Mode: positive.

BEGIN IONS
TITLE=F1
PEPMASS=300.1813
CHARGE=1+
95.0856 39 C7H11+
97.0649 100 C6H9O+
99.0442 40 C5H7O2+
101.0599 52 C5H9O2+
109.0650 62 C7H9O+
111.0442 56 C6H7O2+
111.0806 40 C7H11O+
113.0599 82 C6H9O2+
115.0757 38 C6H11O2+
123.0807 66
125.0601 38 C7H9O2+
137.0965 38
177.1277 62 C12H17O+
205.1228 44 C13H17O2+ (loss of C2H9NO3)
225.1123 36 C12H17O4+ (loss of C3H9NO)
237.1487 66 C14H21O3+ (loss of CH5NO2)
265.1437 56 C15H21O4+ (loss of H2O + NH3)
283.1541 54 C15H23O5+ (loss of NH3)
END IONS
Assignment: The ion is C15H26NO5+. RT = 201 s

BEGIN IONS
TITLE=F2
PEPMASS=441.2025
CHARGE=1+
89.1074 2
145.0287 23 C9H5O2+
146.0321 2
177.0549 100 C10H9O3+ feruloyl acylium
178.0583 11
248.1283 4 C14H18NO3+ (piece *CCCCNC(=O)C=Cc1ccc(O)c(OC)c1)
265.1548 26 C14H21N2O3+ (piece *NCCCCNC(=O)C=Cc1ccc(O)c(OC)c1)
266.1584 4
END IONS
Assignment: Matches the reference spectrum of Diferuloyl putrescine. Formula C24H28N2O6, ion [M+H]+, structure COc1cc(C=CC(=O)NCCCCNC(=O)C=Cc2ccc(O)c(OC)c2)ccc1O. Class: Phenols. RT = 202 s

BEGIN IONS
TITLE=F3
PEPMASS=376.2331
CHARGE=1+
95.0856 26 C7H11+
97.0649 100 C6H9O+
99.0441 41 C5H7O2+
99.0805 14 C6H11O+
101.0598 29 C5H9O2+
109.0650 27 C7H9O+
109.1014 19 C8H13+
111.0443 18 C6H7O2+
111.0806 17 C7H11O+
113.0599 28 C6H9O2+
115.0756 24 C6H11O2+
121.1014 21
123.0807 50
125.0601 13 C7H9O2+
137.0965 21
139.0757 11 C8H11O2+
141.0914 11 C8H13O2+
169.0861 14 C9H13O3+
END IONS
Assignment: C18H34NO7+; most likely C18H30O7 as [M+NH4]+. No structure assigned. RT = 203 s

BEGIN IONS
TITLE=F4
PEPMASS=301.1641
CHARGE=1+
59.0496 18 C3H7O+
95.0856 33 C7H11+
97.0649 100 C6H9O+
99.0441 42 C5H7O2+
101.0598 63 C5H9O2+
109.0650 32 C7H9O+
109.1014 21 C8H13+
111.0443 32 C6H7O2+
111.0806 16 C7H11O+
113.0599 33 C6H9O2+
115.0756 44 C6H11O2+
121.1014 23
123.0807 52
125.0600 22 C7H9O2+
137.0965 27
169.0861 24 C9H13O3+
221.1538 27 C14H21O2+ (loss of CH4O4)
267.1592 20
END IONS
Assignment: The ion is C15H25O6+. RT = 203 s

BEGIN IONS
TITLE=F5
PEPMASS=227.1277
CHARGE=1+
95.0856 13 C7H11+
97.0649 13 C6H9O+
100.1121 11
107.0857 15 C8H11+
109.0650 24 C7H9O+
109.1013 16 C8H13+
113.0598 100 C6H9O2+
121.1014 24
123.0807 60
123.1171 13 C9H15+
135.0807 10 C9H11O+ (loss of C3H8O3)
147.1171 21 C11H15+ (loss of CH4O4)
149.0963 13 C10H13O+ (loss of C2H6O3)
151.1119 38 C10H15O+ (loss of C2H4O3)
163.1118 10 C11H15O+ (loss of CH2O2 + H2O)
169.0860 26 C9H13O3+ (loss of C3H6O)
193.1228 22
211.1333 18
END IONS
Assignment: The ion is C12H19O4+. RT = 204 s

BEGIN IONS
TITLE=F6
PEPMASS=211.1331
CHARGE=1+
93.0700 26 C7H9+
95.0856 24 C7H11+
97.0649 30 C6H9O+
107.0856 49 C8H11+
109.0650 27 C7H9O+
109.1014 43 C8H13+
111.0806 42 C7H11O+
113.0598 60 C6H9O2+ (loss of C6H10O)
115.0755 28 C6H11O2+ (loss of C6H8O)
119.0858 25 C9H11+ (loss of C3H8O3)
121.1014 25
123.0807 48
123.1170 31 C9H15+ (loss of C3H4O3)
137.0965 29
147.1171 32 C11H15+ (loss of CH2O2 + H2O)
151.1120 100 C10H15O+ (loss of C2H4O2)
153.0911 29 C9H13O2+ (loss of C3H6O)
193.1228 31 C12H17O2+ (loss of H2O)
END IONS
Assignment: The ion is C12H19O3+. RT = 203 s

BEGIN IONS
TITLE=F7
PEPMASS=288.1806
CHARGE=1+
71.0495 23 C4H7O+
93.0700 29 C7H9+
95.0856 29 C7H11+
97.0649 100 C6H9O+
99.0442 70 C5H7O2+
99.0806 50 C6H11O+
101.0599 46 C5H9O2+
107.0857 20 C8H11+
109.0650 20 C7H9O+
109.1014 25 C8H13+
111.0806 87 C7H11O+
113.0599 64 C6H9O2+
115.0756 25 C6H11O2+
121.1014 19
123.0807 54
125.0964 18 C8H13O+
137.0965 24
153.0912 22 C9H13O2+
END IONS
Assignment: The ion is C14H26NO5+. RT = 203 s

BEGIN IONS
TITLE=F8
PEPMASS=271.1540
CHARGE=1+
95.0856 30 C7H11+
97.0649 48 C6H9O+
99.0442 31 C5H7O2+
101.0599 24 C5H9O2+
107.0857 25 C8H11+
109.1014 35 C8H13+
111.0807 23 C7H11O+
113.0599 62 C6H9O2+
121.1015 34
123.0807 100
137.0965 51
153.0913 20 C9H13O2+
179.1071 26 C11H15O2+ (loss of C3H8O3)
195.1022 22 C11H15O3+ (loss of C3H8O2)
219.1382 53
235.1331 19 C14H19O3+ (loss of 2 H2O)
237.1488 35
253.1436 31 C14H21O4+ (loss of H2O)
END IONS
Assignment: The ion is C14H23O5+. RT = 200 s

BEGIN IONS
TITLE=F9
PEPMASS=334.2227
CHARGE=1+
55.0547 19 C4H7+
59.0496 23 C3H7O+
95.0856 34 C7H11+
97.0649 100 C6H9O+
99.0442 90 C5H7O2+
99.0805 37 C6H11O+
101.0599 50 C5H9O2+
109.0650 43 C7H9O+
111.0806 37 C7H11O+
113.0599 53 C6H9O2+
115.0756 38 C6H11O2+
121.1014 19
123.0807 59
125.0964 23 C8H13O+
127.0757 26 C7H11O2+
157.0861 20 C8H13O3+
169.0861 26 C9H13O3+
193.1230 20
END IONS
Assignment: C16H32NO6+; most likely C16H28O6 as [M+NH4]+. No structure assigned. RT = 202 s

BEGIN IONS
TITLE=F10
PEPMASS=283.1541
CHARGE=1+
95.0856 35 C7H11+
97.0649 57 C6H9O+
99.0442 28 C5H7O2+
99.0806 48 C6H11O+
101.0599 31 C5H9O2+
109.0650 63 C7H9O+
111.0443 34 C6H7O2+
113.0599 55 C6H9O2+
121.0651 70 C8H9O+
121.1014 39
123.0807 100
137.0965 39
139.0758 41 C8H11O2+
169.0862 30 C9H13O3+
177.1278 32 C12H17O+
179.1071 31 C11H15O2+
209.1176 28 C12H17O3+ (loss of C3H6O2)
249.1487 68
END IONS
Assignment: The ion is C15H23O5+. RT = 201 s

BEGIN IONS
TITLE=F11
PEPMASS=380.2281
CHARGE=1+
55.0548 35 C4H7+
57.0340 47 C3H5O+
59.0496 49 C3H7O+
67.0546 17 C5H7+
69.0702 18 C5H9+
71.0495 30 C4H7O+
73.0651 26 C4H9O+
75.0443 18 C3H7O2+
83.0493 23 C5H7O+
85.0649 19 C5H9O+
95.0856 27 C7H11+
97.0649 100 C6H9O+
99.0441 73 C5H7O2+
101.0598 61 C5H9O2+
111.0806 46 C7H11O+
113.0598 30 C6H9O2+
115.0756 24 C6H11O2+
123.0807 41
END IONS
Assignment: C17H34NO8+; most likely C17H30O8 as [M+NH4]+. No structure assigned. RT = 205 s

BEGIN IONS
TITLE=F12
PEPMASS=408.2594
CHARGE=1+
55.0548 23 C4H7+
57.0340 29 C3H5O+
59.0496 25 C3H7O+
69.0702 14 C5H9+
71.0495 23 C4H7O+
73.0651 16 C4H9O+
85.0650 18 C5H9O+
95.0856 25 C7H11+
97.0649 100 C6H9O+
99.0442 61 C5H7O2+
101.0599 42 C5H9O2+
109.0650 21 C7H9O+
111.0807 29 C7H11O+
113.0599 38 C6H9O2+
115.0756 35 C6H11O2+
123.0807 39
125.0600 19 C7H9O2+
137.0965 14
END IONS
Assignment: C19H38NO8+; most likely C19H34O8 as [M+NH4]+. No structure assigned. RT = 205 s

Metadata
Species: Mus musculus
Mass spectrometer: Q Exactive
Study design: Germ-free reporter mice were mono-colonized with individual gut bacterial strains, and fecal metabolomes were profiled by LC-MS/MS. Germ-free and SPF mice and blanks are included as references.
This injection: treatment: mono-colonized with Bacteroides dorei; material: feces
Data set: Mono-Colonized GF Reporter Mice
